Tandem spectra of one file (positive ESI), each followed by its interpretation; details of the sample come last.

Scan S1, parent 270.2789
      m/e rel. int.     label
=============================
 270.2794       100 C17H36NO+ (precursor)
 213.1635         5
 158.1540        23 C9H20NO+
 135.0020         4
  96.1232         4
  80.0878         4
  71.0859        25  C5H11+
  57.0704        10   C4H9+
ID: Ion C17H36NO+, likely [M+H]+ of C17H35NO; structure open. Estimated probability 0.95. Eluted at 7.8 min.
Possible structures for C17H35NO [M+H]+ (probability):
- N,N-bis(2-ethylhexyl)formamide, CCCCC(CC)CN(C=O)CC(CC)CCCC (28%)
- N,N-dioctylformamide, CCCCCCCCN(C=O)CCCCCCCC (6%)
- N-octylnonanamide, CCCCCCCCNC(=O)CCCCCCCC (4%)
- not listed (62%)

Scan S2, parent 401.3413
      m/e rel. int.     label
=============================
 401.3428        21 C27H45O2+ (precursor)
 384.3350        16
 383.3314       100 C27H43O+ (loss of H2O)
 366.3235         4
 365.3203        31 C27H41+ (loss of 2 H2O)
 289.2542         6 C20H33O+
 257.2290         4
 253.1953         5
 247.2399         4
 239.1798         3
 225.1637         4
 184.8894         5
 163.1120         7 C11H15O+
 159.1169         4 C12H15+
 157.1009        22 C12H13+
 133.1013        18 C10H13+
 131.0850         5 C10H11+
 121.1012         6  C9H13+
 119.0859         5  C9H11+
 111.1167         5  C8H15+
 109.1012        18  C8H13+
 105.0701         5   C8H9+
  97.1014         5  C7H13+
  97.0649         4
  95.0855        22  C7H11+
  81.0701         6   C6H9+
  69.0703         4   C5H9+
  57.0703         5   C4H9+
ID: Composition C27H45O2+; not identified further. Class: Steroids and steroid derivatives. Estimated probability 1.00. Eluted at 8.4 min.

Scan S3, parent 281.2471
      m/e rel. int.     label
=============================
 245.2281         8
 147.1166         6 C11H15+
 141.1277        36 C9H17O+
 137.1328         9 C10H17+
 135.1176        10 C10H15+
 133.1019         9 C10H13+
 123.1170        36  C9H15+
 119.0859         8  C9H11+
 109.1013        34  C8H13+
 107.0856        27  C8H11+
  97.1013        28  C7H13+
  95.0855        47  C7H11+
  93.0699         9   C7H9+
  83.0858        37  C6H11+
  81.0701       100   C6H9+
  79.0546        12   C6H7+
  73.8786         6
  71.0858        92  C5H11+
  69.0703        40   C5H9+
  67.0546        32   C5H7+
  64.9779        27
  57.0705        98   C4H9+
  55.0547        15   C4H7+
ID: Composition C18H33O2+; not identified further. Estimated probability 1.00. Eluted at 8.1 min.

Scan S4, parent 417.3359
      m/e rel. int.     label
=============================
 417.3376        74 C27H45O3+ (precursor)
 400.3311         8
 399.3265       100 C27H43O2+ (loss of H2O)
 381.3132        14
 357.3169        15 C25H41O+ (loss of C2H4O2)
 319.2616        15
 317.2846        11 C22H37O+
 273.2213         7 C19H29O+
 236.0908         7
 191.1427         7 C13H19O+
 171.1171         8 C13H15+
 163.1118        16 C11H15O+
 149.0961        24 C10H13O+
 145.1009         7 C11H13+
 131.0850         7 C10H11+
 124.9676         6
 107.0857        12  C8H11+
  97.1015         7  C7H13+
  97.0649         7  C6H9O+
  95.0853        10  C7H11+
  90.9764         7
  85.0650        12  C5H9O+
  83.0860        10  C6H11+
  81.0700        13   C6H9+
  69.0704         5   C5H9+
  64.9777        39
  60.0438         5
ID: Composition C27H45O3+; not identified further. Estimated probability 1.00. Eluted at 8.6 min.

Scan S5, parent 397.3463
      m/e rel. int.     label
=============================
 397.3480       100 C28H45O+ (precursor)
 379.3376        44 C28H43+ (loss of H2O)
 289.2524        18 C20H33O+
 273.2576         6 C20H33+
 173.1326        15 C13H17+
 171.1170        29 C13H15+
 163.1116         6 C11H15O+
 161.1322         6 C12H17+
 159.1171        14 C12H15+
 147.1172        25 C11H15+
 145.1012        13 C11H13+
 137.0964        28 C9H13O+
 135.1173        20 C10H15+
 133.1014        17 C10H13+
 123.1171        17  C9H15+
 121.1012        20  C9H13+
 119.0857        45  C9H11+
 111.0804        39 C7H11O+
 109.1014        37  C8H13+
 107.0853        13  C8H11+
  97.1013         6  C7H13+
  97.0650        21  C6H9O+
  95.0856        35  C7H11+
  93.0700        12   C7H9+
  83.0857         6  C6H11+
  81.0701        18   C6H9+
  69.0702        16   C5H9+
  57.0704         7   C4H9+
ID: Composition C28H45O+; not identified further. Estimated probability 1.00. Eluted at 7.3 min.

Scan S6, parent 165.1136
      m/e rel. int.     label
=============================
 165.1140        60 C8H13N4+ (precursor)
 148.0867        65 C8H10N3+ (loss of NH3)
 125.0824         9 C5H9N4+ (loss of C3H4)
 125.0710         7
 124.0871       100 C6H10N3+ (loss of C2H3N)
 115.9642        12
 107.0605        53 C6H7N2+ (loss of C2H6N2)
  87.8859         5
  83.0605        42 C4H7N2+ (loss of C4H6N2)
  82.9449         7
  50.9116         4
ID: Composition C8H13N4+; not identified further. Estimated probability 1.00. Eluted at 9.4 min.

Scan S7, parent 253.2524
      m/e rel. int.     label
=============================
 253.2525        26 C17H33O+ (precursor)
 239.9599         2
 235.2421         8 C17H31+ (loss of H2O)
 179.8114         1
 169.1587         2
 141.1275        56 C9H17O+
 137.1328         6 C10H17+
 130.1149         1
 123.1169        38  C9H15+
 120.9175         1
 111.1168         6  C8H15+
 109.1012        28  C8H13+
  97.1013        16  C7H13+
  96.0889         1
  95.0856        33  C7H11+
  85.1012         2
  85.0649         2
  83.0858        13  C6H11+
  81.0701        68   C6H9+
  73.0650         3
  71.0859       100  C5H11+
  71.0496         2
  69.0702        17   C5H9+
  67.0546        32   C5H7+
  64.8972         1
  59.0496         1
  57.0704        92   C4H9+
  55.0547        12   C4H7+
ID: Composition C17H33O+; not identified further. Class: Fatty Acyls. Estimated probability 1.00. Eluted at 7.2 min.

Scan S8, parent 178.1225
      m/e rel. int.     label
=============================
 178.1224       100 C11H16NO+ (precursor)
 155.9749        27
 121.1014         5 C9H13+ (loss of C2H3NO)
 119.0494        51 C8H7O+ (loss of C3H9N)
  88.0215         9
  79.0261         4
  58.0656        11  C3H8N+
  50.8945         4
ID: Composition C11H16NO+; not identified further. Estimated probability 1.00. Eluted at 7.3 min.
Possible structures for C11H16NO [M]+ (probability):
- trimethyl(phenacyl)azanium, C[N+](C)(C)CC(=O)c1ccccc1 (23%)
- (3-formylphenyl)methyl-trimethylazanium, C[N+](C)(C)Cc1cccc(C=O)c1 (18%)
- (2-formylphenyl)methyl-trimethylazanium, C[N+](C)(C)Cc1ccccc1C=O (17%)
- (4-formylphenyl)methyl-trimethylazanium, C[N+](C)(C)Cc1ccc(C=O)cc1 (4%)
- not listed (38%)

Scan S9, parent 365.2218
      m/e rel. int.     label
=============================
 365.2223        75 C23H29N2O2+ (precursor)
 350.1989        14 C22H26N2O2+•
 266.1002        31
 265.0971       100 C16H13N2O2+
 253.0970        41 C15H13N2O2+
 252.0890        28 C15H12N2O2+•
 251.0815        47 C15H11N2O2+
 238.0738         3
 199.2252         2
 184.8893         8
 161.8880         2
  71.0859         4
  57.0704         3
ID: Ion C23H29N2O2+, likely [M+H]+ of C23H28N2O2; structure open. Estimated probability 0.99. Eluted at 8.4 min.
Possible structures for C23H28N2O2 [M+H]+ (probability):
- 1-(methylamino)-4-(octylamino)anthracene-9,10-dione, CCCCCCCCNc1ccc(NC)c2c1C(=O)c1ccccc1C2=O (47%)
- 1-(2-ethylhexylamino)-4-(methylamino)anthracene-9,10-dione, CCCCC(CC)CNc1ccc(NC)c2c1C(=O)c1ccccc1C2=O (18%)
- not listed (35%)

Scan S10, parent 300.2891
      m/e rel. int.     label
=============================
 300.2901        13 C18H38NO2+ (precursor)
 283.2637        12 C18H35O2+ (loss of NH3)
 282.2786         5 C18H36NO+ (loss of H2O)
 254.1996         1
 206.9828         1
 159.1169         1
 145.1014         2
 133.1016         2
 123.1166         2  C9H15+
 121.1010         1
 109.1013         5  C8H13+
  97.1015         1  C7H13+
  95.0856         6  C7H11+
  85.1013         2  C6H13+
  83.0857         1  C6H11+
  81.0703         3   C6H9+
  71.0859         7  C5H11+
  62.0605       100 C2H8NO+
  57.0704         6   C4H9+
ID: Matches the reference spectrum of Palmitoylethanolamide. Formula C18H37NO2, ion [M+H]+, structure CCCCCCCCCCCCCCCC(=O)NCCO. Shorthand NAE 16:0. Chain isomers are possible. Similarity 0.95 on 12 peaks. Eluted at 7.2 min.

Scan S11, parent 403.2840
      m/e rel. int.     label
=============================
 403.2843         8 C25H39O4+ (precursor)
 308.0132         5
 223.1160         6
 205.1230        37 C13H17O2+
 191.1070        49 C12H15O2+
 177.0912         6 C11H13O2+
 151.0755       100 C9H11O2+
 111.8801         5
  97.1011         5  C7H13+
  95.0858         6  C7H11+
  52.0822         4
ID: Composition C25H39O4+; not identified further. Estimated probability 1.00. Eluted at 7.1 min.

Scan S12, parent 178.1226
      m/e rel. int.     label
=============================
 178.1225       100 C11H16NO+ (precursor)
 155.9746        24
 142.9666         7
 129.9785         6
 119.0492        72 C8H7O+ (loss of C3H9N)
 112.9671        11
 102.9484        10
  99.1303         5
  91.0544        11 C7H7+ (loss of C4H9NO)
  88.0217        13
  84.9232         6
  67.9348         7
  65.0750         5
  58.0655        19  C3H8N+
ID: Composition C11H16NO+; not identified further. Estimated probability 1.00. Eluted at 8.2 min.
Possible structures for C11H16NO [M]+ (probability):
- trimethyl(phenacyl)azanium, C[N+](C)(C)CC(=O)c1ccccc1 (23%)
- (3-formylphenyl)methyl-trimethylazanium, C[N+](C)(C)Cc1cccc(C=O)c1 (18%)
- (2-formylphenyl)methyl-trimethylazanium, C[N+](C)(C)Cc1ccccc1C=O (17%)
- (4-formylphenyl)methyl-trimethylazanium, C[N+](C)(C)Cc1ccc(C=O)cc1 (4%)
- not listed (38%)

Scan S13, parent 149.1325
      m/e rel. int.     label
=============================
 149.1329        47 C11H17+ (precursor)
 137.8768         7
 126.0548         5
 121.1014        46 C9H13+ (loss of C2H4)
 121.0286        14
 107.0858        54 C8H11+ (loss of C3H6)
  93.0699       100 C7H9+ (loss of C4H8)
  91.0543        11 C7H7+ (loss of C4H10)
  81.0701         9 C6H9+ (loss of C5H8)
  80.9481         9
  69.0704         8 C5H9+ (loss of C6H8)
  51.9087         5
  51.0716         5
ID: Composition C11H17+; not identified further. Estimated probability 1.00. Eluted at 7.5 min.

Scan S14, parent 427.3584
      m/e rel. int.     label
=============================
 390.4083         7
 318.1090         7
 294.0232         7
 205.1218         8 C13H17O2+
 203.7782         6
 165.0912       100 C10H13O2+
 149.0964         7 C10H13O+
 138.9491         6
 111.1173         7  C8H15+
 109.1014         7  C8H13+
 107.0854         6  C8H11+
  97.1016         6  C7H13+
  95.0858         7  C7H11+
  93.9373         6
  83.0857         7  C6H11+
  80.9323         6
  69.0702        11   C5H9+
ID: Composition C29H47O2+; not identified further. Estimated probability 1.00. Eluted at 8.3 min.
Possible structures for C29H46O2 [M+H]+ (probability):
- CC(C)=CCCC(C)=CCCC(C)CCCC1(C)CCc2c(C)c(O)c(C)c(C)c2O1 (27%)
- CC(C)=CCCC(C)=CCCC(C)=CCCC(C)CCc1c(C)c(O)c(C)c(C)c1O (6%)
- not listed (67%)

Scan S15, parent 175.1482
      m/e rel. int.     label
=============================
 175.1485       100 C13H19+ (precursor)
 151.9392        12
 133.1014        47 C10H13+ (loss of C3H6)
 132.0807        49
 119.0858        54 C9H11+ (loss of C4H8)
 105.0701        12 C8H9+ (loss of C5H10)
ID: Composition C13H19+; not identified further. Estimated probability 0.98. Eluted at 9.1 min.

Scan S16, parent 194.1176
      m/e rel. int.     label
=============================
 194.1179       100 C11H16NO2+ (precursor)
 190.1837         3
 163.1264         3
 149.0605         6 C9H9O2+ (loss of C2H7N)
 135.0445        47 C8H7O2+ (loss of C3H9N)
 108.8776         3
 104.1323         3
  90.0964         4
  89.0601         4
  58.0657        16  C3H8N+
ID: Ion C11H16NO2+, likely [M+H]+ of C11H15NO2; structure open. Estimated probability 0.93. Eluted at 9.8 min.
Possible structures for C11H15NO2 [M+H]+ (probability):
- 1,3-Benzodioxolylbutanamine, CCC(N)Cc1ccc2c(c1)OCO2 (9%)
- CNC(C)Cc1cccc(C(=O)O)c1 (in silico) (5%)
- 3-[[ethyl(methyl)amino]methyl]benzoic acid, CCN(C)Cc1cccc(C(=O)O)c1 (3%)
- not listed (83%)

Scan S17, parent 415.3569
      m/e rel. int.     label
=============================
 415.3579        22 C28H47O2+ (precursor)
 398.3507        11
 397.3467       100 C28H45O+ (loss of H2O)
 379.3364        38 C28H43+ (loss of 2 H2O)
 289.2528        14 C20H33O+
 273.2580         7 C20H33+
 267.2121         7
 247.2437         6
 184.8891         9
 173.1334         8 C13H17+
 171.1167        26 C13H15+
 163.1126         8 C11H15O+
 161.1333         6 C12H17+
 147.1169        21 C11H15+
 145.1017         8 C11H13+
 137.0963        19 C9H13O+
 135.1175         8 C10H15+
 133.1010        12 C10H13+
 123.1169        10  C9H15+
 121.1014         9  C9H13+
 119.0856        27  C9H11+
 111.0805        23 C7H11O+
 109.1013        25  C8H13+
 107.0856        11  C8H11+
  97.0648        11  C6H9O+
  95.0857        23  C7H11+
  81.0702        11   C6H9+
  57.0706         7   C4H9+
ID: Ion C28H47O2+, likely [M+H]+ of C28H46O2; structure open. Class: Steroids and steroid derivatives. Estimated probability 0.88. Eluted at 8.8 min.

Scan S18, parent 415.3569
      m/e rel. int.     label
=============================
 415.3596        15 C28H47O2+ (precursor)
 398.3499        12
 397.3468       100 C28H45O+ (loss of H2O)
 379.3366        36 C28H43+ (loss of 2 H2O)
 289.2528        14 C20H33O+
 173.1328         7 C13H17+
 171.1170        28 C13H15+
 161.1327         6 C12H17+
 159.1171         7 C12H15+
 149.1327         7 C11H17+
 147.1169        18 C11H15+
 145.1011        10 C11H13+
 137.0964        17 C9H13O+
 135.1170        13 C10H15+
 133.1012        13 C10H13+
 123.1169        12  C9H15+
 121.1011        14  C9H13+
 119.0856        28  C9H11+
 111.0805        28 C7H11O+
 109.1012        30  C8H13+
 107.0856         9  C8H11+
  97.0650        10  C6H9O+
  95.0856        25  C7H11+
  93.0700         7   C7H9+
  83.0856        11  C6H11+
  81.0700        14   C6H9+
  69.0702         7   C5H9+
  57.0704         6   C4H9+
ID: Ion C28H47O2+, likely [M+H]+ of C28H46O2; structure open. Estimated probability 0.91. Eluted at 7.4 min.
Possible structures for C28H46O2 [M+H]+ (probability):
- C=C1C(=C(C)C=C2CCCC3(C)C2CCC3C(C)CCCC(C)C)CC(O)CC1O (19%)
- C=C1C(=CC=C2CCCC3(C)C2CCC3C(C)CCCC(C)C)CC(O)C(C)C1O (8%)
- CC(C)CCCC(C)C1CC(=O)C2(C)C3=CCC4CC(O)CCC4(C)C3CCC12C (6%)
- C=C1C(=CC=C2CCCC3(C)C2CCC3C(C)CCCC(C)(C)O)CC(O)CC1C (5%)
- C=C1CC(C)C(O)(O)CC1=CC=C1CCCC2(C)C1CCC2C(C)CCCC(C)C (5%)
- not listed (57%)

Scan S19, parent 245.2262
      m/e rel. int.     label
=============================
 245.2265       100 C18H29+ (precursor)
 189.1638         5 C14H21+ (loss of C4H8)
 175.1480        15 C13H19+ (loss of C5H10)
 161.1327        28 C12H17+ (loss of C6H12)
 149.1327         5 C11H17+ (loss of C7H12)
 147.1172        27 C11H15+ (loss of C7H14)
 135.1171         6 C10H15+
 133.1014        41 C10H13+
 121.1012        17  C9H13+
 119.0857        40  C9H11+
 117.0401         4
 109.1014         4  C8H13+
 105.0699        15   C8H9+
  95.0856        22  C7H11+
  93.0699        15   C7H9+
  91.0543        33   C7H7+
  81.0702        20   C6H9+
  79.0544         5   C6H7+
  74.9889         3
  69.0701         4   C5H9+
  67.0546        15   C5H7+
  60.9110         3
  57.0704         6   C4H9+
  53.9996         3
ID: Composition C18H29+; not identified further. Estimated probability 1.00. Eluted at 7.2 min.

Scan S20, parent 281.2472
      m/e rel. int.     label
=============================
 281.2481        10 C18H33O2+ (precursor)
 276.3168         7
 245.2283         8
 175.1481         7
 149.1333         8 C11H17+
 147.1171        13 C11H15+
 141.1279        38 C9H17O+
 133.1016        14 C10H13+
 123.1168        43  C9H15+
 121.1020        13  C9H13+
 119.0858        13  C9H11+
 109.1018        29  C8H13+
 107.0859        35  C8H11+
 105.0702         9   C8H9+
  97.1016        33  C7H13+
  97.0655        11  C6H9O+
  95.0855        61  C7H11+
  93.0704        12   C7H9+
  85.0654         7  C5H9O+
  83.0857        53  C6H11+
  82.9453         8
  81.0701        97   C6H9+
  79.0546        11   C6H7+
  71.0859        97  C5H11+
  69.0703        48   C5H9+
  67.0545        51   C5H7+
  57.0704       100   C4H9+
  55.0550         9   C4H7+
ID: Composition C18H33O2+; not identified further. Estimated probability 1.00. Eluted at 7.1 min.

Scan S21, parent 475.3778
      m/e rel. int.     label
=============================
 457.3681         4
 361.8983         3
 291.2317        18 C19H31O2+
 273.2216         3
 209.1554         3
 202.0743         2
 201.8648         3
 175.1492         4
 169.1237         3
 161.1327         6 C12H17+
 159.1178         3
 151.1123         9 C10H15O+
 149.1326        20 C11H17+
 147.1174         5 C11H15+
 135.1173        15 C10H15+
 133.1017         4 C10H13+
 123.1169       100  C9H15+
 121.1017        11  C9H13+
 119.0858         3
 109.1013        46  C8H13+
 107.0858        11  C8H11+
  97.1013         5  C7H13+
  95.0855        17  C7H11+
  93.0702        10   C7H9+
  81.0701        23   C6H9+
  71.0497         3
  69.0705         3
  67.0548         3
ID: Composition C30H51O4+; not identified further. Estimated probability 0.98. Eluted at 8.0 min.

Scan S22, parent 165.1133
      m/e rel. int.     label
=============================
 165.1139        69 C8H13N4+ (precursor)
 148.0871       100 C8H10N3+ (loss of NH3)
 142.9672        31
 137.0963        11
 133.9751         5
 125.0824        18 C5H9N4+ (loss of C3H4)
 125.0715         6
 124.0871       100 C6H10N3+ (loss of C2H3N)
 123.0920         5 C7H11N2+ (loss of CH2N2)
 116.9724        11
 115.9642        31
 107.0606        62 C6H7N2+ (loss of C2H6N2)
 104.8964         4
  83.0606        51 C4H7N2+ (loss of C4H6N2)
  59.0609         8 C2H7N2+
ID: Composition C8H13N4+; not identified further. Estimated probability 1.00. Eluted at 8.9 min.

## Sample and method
Species: Rattus norvegicus
Mass spectrometer: Q Exactive
Preparation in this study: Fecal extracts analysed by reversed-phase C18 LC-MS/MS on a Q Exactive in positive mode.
Setting: chronic disruption of rhythms
Treatment: prebiotic diet
Material: feces
Dataset: ONR Primary - Rat - fecal
